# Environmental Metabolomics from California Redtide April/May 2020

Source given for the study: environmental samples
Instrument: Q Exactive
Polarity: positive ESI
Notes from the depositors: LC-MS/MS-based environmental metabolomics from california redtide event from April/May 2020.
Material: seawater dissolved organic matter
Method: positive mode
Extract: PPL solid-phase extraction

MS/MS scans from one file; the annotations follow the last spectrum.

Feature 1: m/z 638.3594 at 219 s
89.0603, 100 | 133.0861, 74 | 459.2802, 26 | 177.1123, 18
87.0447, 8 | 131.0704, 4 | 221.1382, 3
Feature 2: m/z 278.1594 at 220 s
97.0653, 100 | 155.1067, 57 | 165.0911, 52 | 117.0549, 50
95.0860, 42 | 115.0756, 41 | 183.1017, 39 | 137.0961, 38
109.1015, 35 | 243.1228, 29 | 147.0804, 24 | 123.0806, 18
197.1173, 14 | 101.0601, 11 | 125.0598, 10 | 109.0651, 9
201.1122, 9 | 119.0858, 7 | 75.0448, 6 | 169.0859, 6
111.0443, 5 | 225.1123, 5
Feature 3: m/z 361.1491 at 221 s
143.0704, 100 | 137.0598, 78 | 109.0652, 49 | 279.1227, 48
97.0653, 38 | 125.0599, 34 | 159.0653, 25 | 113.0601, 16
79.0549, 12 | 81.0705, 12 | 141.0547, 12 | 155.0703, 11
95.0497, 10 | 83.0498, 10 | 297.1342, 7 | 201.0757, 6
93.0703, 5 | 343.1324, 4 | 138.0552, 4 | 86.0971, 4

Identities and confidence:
1 (638.3594): Ion C26H56NO16+, likely [M+NH4]+ of C26H52O16; structure open. Class: Organooxygen compounds. Confidence 0.97.
Ranked candidates for C26H52O16 [M+NH4]+: OCCOCCOCCOCCOCCOCCOCCOCCOCCOCCOC1OC(CO)C(O)C(O)C1O (in silico) (0.18); OCCOCCOCCOCCOCCOCCOCCOCCOCCOCCOCC1OC(O)C(O)C(O)C1O (0.04); something else (0.78)
Peaks: m/z 87.0447 C4H7O2+; m/z 89.0603 C4H9O2+; m/z 177.1123 C8H17O4+; m/z 459.2802 C20H43O11+
2 (278.1594): The ion is C12H24NO6+. Confidence 1.00.
Peaks: m/z 75.0448 C3H7O2+; m/z 95.0860 C7H11+; m/z 97.0653 C6H9O+; m/z 101.0601 C5H9O2+; m/z 109.0651 C7H9O+; m/z 109.1015 C8H13+; m/z 111.0443 C6H7O2+; m/z 115.0756 C6H11O2+; m/z 117.0549 C5H9O3+; m/z 119.0858 C9H11+; m/z 125.0598 C7H9O2+; m/z 147.0804 C10H11O+; m/z 155.1067 C9H15O2+; m/z 165.0911 C10H13O2+; m/z 169.0859 C9H13O3+; m/z 183.1017 C10H15O3+ (C2H9NO3 lost); m/z 197.1173 C11H17O3+ (CH7NO3 lost); m/z 201.1122 C10H17O4+ (C2H7NO2 lost); m/z 225.1123 C12H17O4+ (2 H2O + NH3 lost); m/z 243.1228 C12H19O5+ (H2O + NH3 lost)
3 (361.1491): Ion C16H25O9+, likely [M+H]+ of C16H24O9; structure open. Confidence 0.86.
Peaks: m/z 79.0549 C6H7+; m/z 81.0705 C6H9+; m/z 83.0498 C5H7O+; m/z 93.0703 C7H9+; m/z 95.0497 C6H7O+; m/z 97.0653 C6H9O+; m/z 109.0652 C7H9O+; m/z 113.0601 C6H9O2+; m/z 125.0599 C7H9O2+; m/z 137.0598 C8H9O2+; m/z 141.0547 C7H9O3+; m/z 143.0704 C7H11O3+; m/z 155.0703 C8H11O3+; m/z 159.0653 C7H11O4+; m/z 201.0757 C9H13O5+; m/z 279.1227 C15H19O5+ (CH6O4 lost); m/z 297.1342 C15H21O6+ (CH2O2 + H2O lost)
